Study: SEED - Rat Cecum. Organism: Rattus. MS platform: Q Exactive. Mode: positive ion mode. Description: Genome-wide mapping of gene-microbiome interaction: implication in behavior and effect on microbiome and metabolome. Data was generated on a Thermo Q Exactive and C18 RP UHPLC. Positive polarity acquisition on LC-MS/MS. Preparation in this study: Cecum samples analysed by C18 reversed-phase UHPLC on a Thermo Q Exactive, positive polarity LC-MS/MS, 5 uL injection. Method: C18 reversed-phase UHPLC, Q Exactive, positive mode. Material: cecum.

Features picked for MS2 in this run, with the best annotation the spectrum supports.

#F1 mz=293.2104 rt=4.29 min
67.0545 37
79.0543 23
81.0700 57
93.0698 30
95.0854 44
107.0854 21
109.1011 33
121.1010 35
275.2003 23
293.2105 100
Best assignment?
Composition C18H29O3+; not identified further. Class: Fatty Acyls.
Fragment ions: 293.2105 C18H29O3+ (precursor); 275.2003 C18H27O2+ (loss of H2O); 121.1010 C9H13+; 109.1011 C8H13+; 107.0854 C8H11+; 95.0854 C7H11+; 93.0698 C7H9+; 81.0700 C6H9+; 79.0543 C6H7+; 67.0545 C5H7+

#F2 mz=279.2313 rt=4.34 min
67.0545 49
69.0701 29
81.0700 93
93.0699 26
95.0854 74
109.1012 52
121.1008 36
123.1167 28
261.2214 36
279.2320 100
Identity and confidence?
Composition C18H31O2+; not identified further. Class: Fatty Acyls.
Fragment ions: 279.2320 C18H31O2+ (precursor); 261.2214 C18H29O+ (loss of H2O); 123.1167 C9H15+; 121.1008 C9H13+; 109.1012 C8H13+; 95.0854 C7H11+; 93.0699 C7H9+; 81.0700 C6H9+; 69.0701 C5H9+; 67.0545 C5H7+

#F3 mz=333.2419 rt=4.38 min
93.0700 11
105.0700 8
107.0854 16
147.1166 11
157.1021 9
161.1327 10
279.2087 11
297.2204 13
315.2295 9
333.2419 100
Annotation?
Composition C21H33O3+; not identified further. Class: Steroids and steroid derivatives.
Chance of each structure for C21H32O3 [M+H]+: 17alpha-hydroxypregnenolone, CC(=O)C1(O)CCC2C3CC=C4CC(O)CCC4(C)C3CCC21C, p=15%; 5beta-dihydrodeoxycorticosterone, CC12CCC(=O)CC1CCC1C2CCC2(C)C(C(=O)CO)CCC12, p=13%; CC(=O)C1CCC2C3C(=O)CC4CC(O)CCC4(C)C3CCC12C, p=8%; CC1OC2C(=O)C3C(CCC4CC(O)CCC43C)C3CCC1C23C, p=8%; Alfaxalone, CC(=O)C1CCC2C3CCC4CC(O)CCC4(C)C3C(=O)CC12C, p=6%; other, p=50%
Fragment ions: 333.2419 C21H33O3+ (precursor); 297.2204 C21H29O+ (loss of 2 H2O); 161.1327 C12H17+; 147.1166 C11H15+; 107.0854 C8H11+; 105.0700 C8H9+; 93.0700 C7H9+

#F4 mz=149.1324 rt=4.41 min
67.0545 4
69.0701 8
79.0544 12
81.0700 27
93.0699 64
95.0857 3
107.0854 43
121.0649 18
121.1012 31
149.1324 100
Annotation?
Composition C11H17+; not identified further.
Fragment ions: 149.1324 C11H17+ (precursor); 121.1012 C9H13+ (loss of C2H4); 107.0854 C8H11+ (loss of C3H6); 95.0857 C7H11+ (loss of C4H6); 93.0699 C7H9+ (loss of C4H8); 81.0700 C6H9+ (loss of C5H8); 79.0544 C6H7+ (loss of C5H10); 69.0701 C5H9+ (loss of C6H8); 67.0545 C5H7+ (loss of C6H10)

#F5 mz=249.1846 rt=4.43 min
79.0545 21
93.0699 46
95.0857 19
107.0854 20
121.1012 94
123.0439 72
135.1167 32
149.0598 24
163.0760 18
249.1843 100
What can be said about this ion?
Composition C16H25O2+; not identified further.
Fragment ions: 249.1843 C16H25O2+ (precursor); 163.0760 C10H11O2+ (loss of C6H14); 149.0598 C9H9O2+; 135.1167 C10H15+; 123.0439 C7H7O2+; 121.1012 C9H13+; 107.0854 C8H11+; 95.0857 C7H11+; 93.0699 C7H9+; 79.0545 C6H7+

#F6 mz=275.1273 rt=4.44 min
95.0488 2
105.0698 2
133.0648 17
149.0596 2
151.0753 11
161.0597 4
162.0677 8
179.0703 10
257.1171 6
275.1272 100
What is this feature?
Composition C16H19O4+; not identified further.
Fragment ions: 275.1272 C16H19O4+ (precursor); 257.1171 C16H17O3+ (loss of H2O); 179.0703 C10H11O3+ (loss of C6H8O); 162.0677 C10H10O2+•; 161.0597 C10H9O2+; 151.0753 C9H11O2+; 149.0596 C9H9O2+; 133.0648 C9H9O+; 105.0698 C8H9+; 95.0488 C6H7O+

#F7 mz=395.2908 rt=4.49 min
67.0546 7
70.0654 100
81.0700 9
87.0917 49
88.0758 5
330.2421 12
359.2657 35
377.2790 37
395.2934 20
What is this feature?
C22H39N2O4+; most likely C22H38N2O4 as [M+H]+. No structure assigned.
Fragment ions: 395.2934 C22H39N2O4+ (precursor); 377.2790 C22H37N2O3+ (loss of H2O); 330.2421 C21H32NO2+ (loss of CH7NO2); 88.0758 C4H10NO+; 87.0917 C4H11N2+; 81.0700 C6H9+; 70.0654 C4H8N+; 67.0546 C5H7+

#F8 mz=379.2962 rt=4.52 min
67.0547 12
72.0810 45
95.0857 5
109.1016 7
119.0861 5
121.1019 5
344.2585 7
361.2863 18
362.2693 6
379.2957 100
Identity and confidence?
Composition C22H39N2O3+; not identified further.
Fragment ions: 379.2957 C22H39N2O3+ (precursor); 362.2693 C22H36NO3+ (loss of NH3); 344.2585 C22H34NO2+ (loss of H2O + NH3); 121.1019 C9H13+; 119.0861 C9H11+; 109.1016 C8H13+; 95.0857 C7H11+; 72.0810 C4H10N+; 67.0547 C5H7+

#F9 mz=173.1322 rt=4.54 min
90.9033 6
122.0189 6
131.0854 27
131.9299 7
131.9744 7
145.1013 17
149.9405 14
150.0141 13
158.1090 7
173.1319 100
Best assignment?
Composition C13H17+; not identified further.
Chance of each structure for C13H18O [M+H-H2O]+: 4,6,7-trimethyl-1,2,3,4-tetrahydronaphthalen-1-ol, Cc1cc2c(cc1C)C(O)CCC2C, p=10%; 2,2,4,7-tetramethyl-1,3-dihydroinden-1-ol, Cc1ccc(C)c2c1CC(C)(C)C2O, p=4%; other, p=86%
Fragment ions: 173.1319 C13H17+ (precursor); 158.1090 C12H14+•; 145.1013 C11H13+ (loss of C2H4); 131.0854 C10H11+ (loss of C3H6)

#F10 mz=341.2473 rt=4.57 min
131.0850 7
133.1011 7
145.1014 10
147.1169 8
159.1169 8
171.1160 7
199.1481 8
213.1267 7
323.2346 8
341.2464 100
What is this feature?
Composition C23H33O2+; not identified further. Class: Steroids and steroid derivatives.
Fragment ions: 341.2464 C23H33O2+ (precursor); 213.1267 C15H17O+; 199.1481 C15H19+; 171.1160 C13H15+; 159.1169 C12H15+; 147.1169 C11H15+; 145.1014 C11H13+; 133.1011 C10H13+; 131.0850 C10H11+

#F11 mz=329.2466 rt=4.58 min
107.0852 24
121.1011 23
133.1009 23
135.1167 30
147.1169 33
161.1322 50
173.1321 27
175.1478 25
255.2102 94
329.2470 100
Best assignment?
Composition C22H33O2+; not identified further. Class: Steroids and steroid derivatives.
Fragment ions: 329.2470 C22H33O2+ (precursor); 255.2102 C19H27+ (loss of C3H6O2); 175.1478 C13H19+; 173.1321 C13H17+; 161.1322 C12H17+; 147.1169 C11H15+; 135.1167 C10H15+; 133.1009 C10H13+; 121.1011 C9H13+; 107.0852 C8H11+

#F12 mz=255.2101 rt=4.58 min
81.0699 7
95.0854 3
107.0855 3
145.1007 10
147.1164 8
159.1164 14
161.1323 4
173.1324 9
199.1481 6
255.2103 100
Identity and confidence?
Composition C19H27+; not identified further. Class: Steroids and steroid derivatives.
Fragment ions: 255.2103 C19H27+ (precursor); 199.1481 C15H19+ (loss of C4H8); 173.1324 C13H17+ (loss of C6H10); 161.1323 C12H17+ (loss of C7H10); 159.1164 C12H15+ (loss of C7H12); 147.1164 C11H15+; 145.1007 C11H13+; 107.0855 C8H11+; 95.0854 C7H11+; 81.0699 C6H9+

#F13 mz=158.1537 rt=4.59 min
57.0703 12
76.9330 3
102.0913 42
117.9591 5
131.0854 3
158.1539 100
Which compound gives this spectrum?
C9H20NO+; most likely C9H19NO as [M+H]+. No structure assigned.
Fragment ions: 158.1539 C9H20NO+ (precursor); 102.0913 C5H12NO+ (loss of C4H8); 57.0703 C4H9+

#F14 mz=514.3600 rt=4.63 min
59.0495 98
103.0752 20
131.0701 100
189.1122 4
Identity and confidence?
C24H52NO10+; most likely C24H48O10 as [M+NH4]+. No structure assigned.
Chance of each structure for C24H48O10 [M+NH4]+: CC(O)COC(C)COC(C)COC(C)COC(C)COC(C)COC(C)COC(C)C(=O)O (in silico), p=16%; CC(O)COC(C)COC(C)COC(C)C(=O)OC(C)COC(C)COC(C)COC(C)CO, p=8%; CC(O)COC(C)COC(C)COC(C)COC(C)COC(C)COC(C)COCCC(=O)O, p=4%; other, p=72%
Fragment ions: 189.1122 C9H17O4+; 131.0701 C6H11O3+; 103.0752 C5H11O2+; 59.0495 C3H7O+

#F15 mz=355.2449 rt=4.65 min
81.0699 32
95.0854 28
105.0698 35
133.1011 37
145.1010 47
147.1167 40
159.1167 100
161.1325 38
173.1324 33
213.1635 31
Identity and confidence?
Formula only (level 4): C18H36O5, [M+Na]+.
Fragment ions: 213.1635 C16H21+; 173.1324 C13H17+; 161.1325 C12H17+; 159.1167 C12H15+; 147.1167 C11H15+; 145.1010 C11H13+; 133.1011 C10H13+; 105.0698 C8H9+; 95.0854 C7H11+; 81.0699 C6H9+

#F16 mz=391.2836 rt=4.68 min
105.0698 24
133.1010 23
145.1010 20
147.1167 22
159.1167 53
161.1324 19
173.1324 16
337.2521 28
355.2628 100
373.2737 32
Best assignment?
C24H39O4+; most likely C24H38O4 as [M+H]+. No structure assigned. Class: Steroids and steroid derivatives.
Chance of each structure for C24H38O4 [M+H]+: 3beta,6beta-Dihydroxychol-4-en-24-oic Acid, CC(CCC(=O)O)C1CCC2C3CC(O)C4=CC(O)CCC4(C)C3CCC12C, p=6%; 3beta,7beta-Dihydroxychol-5-en-24-oic Acid, CC(CCC(=O)O)C1CCC2C3C(O)C=C4CC(O)CCC4(C)C3CCC12C, p=6%; other, p=88%
Fragment ions: 373.2737 C24H37O3+ (loss of H2O); 355.2628 C24H35O2+ (loss of 2 H2O); 337.2521 C24H33O+ (loss of 3 H2O); 173.1324 C13H17+; 161.1324 C12H17+; 159.1167 C12H15+; 147.1167 C11H15+; 145.1010 C11H13+; 133.1010 C10H13+; 105.0698 C8H9+

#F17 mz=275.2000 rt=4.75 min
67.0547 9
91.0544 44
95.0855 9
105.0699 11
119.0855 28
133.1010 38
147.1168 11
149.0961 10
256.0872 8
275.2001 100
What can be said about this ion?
Composition C18H27O2+; not identified further. Class: Fatty Acyls.
Fragment ions: 275.2001 C18H27O2+ (precursor); 149.0961 C10H13O+; 147.1168 C11H15+; 133.1010 C10H13+; 119.0855 C9H11+; 105.0699 C8H9+; 95.0855 C7H11+; 91.0544 C7H7+; 67.0547 C5H7+

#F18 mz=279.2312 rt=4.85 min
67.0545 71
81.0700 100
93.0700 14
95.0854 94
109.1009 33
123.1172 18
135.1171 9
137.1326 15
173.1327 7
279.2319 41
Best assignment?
Composition C18H31O2+; not identified further. Class: Fatty Acyls.
Fragment ions: 279.2319 C18H31O2+ (precursor); 137.1326 C10H17+; 135.1171 C10H15+; 123.1172 C9H15+; 109.1009 C8H13+; 95.0854 C7H11+; 93.0700 C7H9+; 81.0700 C6H9+; 67.0545 C5H7+

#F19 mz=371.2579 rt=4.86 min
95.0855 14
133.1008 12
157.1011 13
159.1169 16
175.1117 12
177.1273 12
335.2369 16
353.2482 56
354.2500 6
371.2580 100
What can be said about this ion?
Composition C24H35O3+; not identified further. Class: Steroids and steroid derivatives.
Fragment ions: 371.2580 C24H35O3+ (precursor); 353.2482 C24H33O2+ (loss of H2O); 335.2369 C24H31O+ (loss of 2 H2O); 177.1273 C12H17O+; 175.1117 C12H15O+; 159.1169 C12H15+; 157.1011 C12H13+; 133.1008 C10H13+; 95.0855 C7H11+

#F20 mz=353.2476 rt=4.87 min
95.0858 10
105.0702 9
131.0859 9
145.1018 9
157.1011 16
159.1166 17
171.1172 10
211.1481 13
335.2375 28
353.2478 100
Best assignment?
Composition C24H33O2+; not identified further. Class: Steroids and steroid derivatives.
Fragment ions: 353.2478 C24H33O2+ (precursor); 335.2375 C24H31O+ (loss of H2O); 211.1481 C16H19+; 171.1172 C13H15+; 159.1166 C12H15+; 157.1011 C12H13+; 145.1018 C11H13+; 131.0859 C10H11+; 105.0702 C8H9+; 95.0858 C7H11+
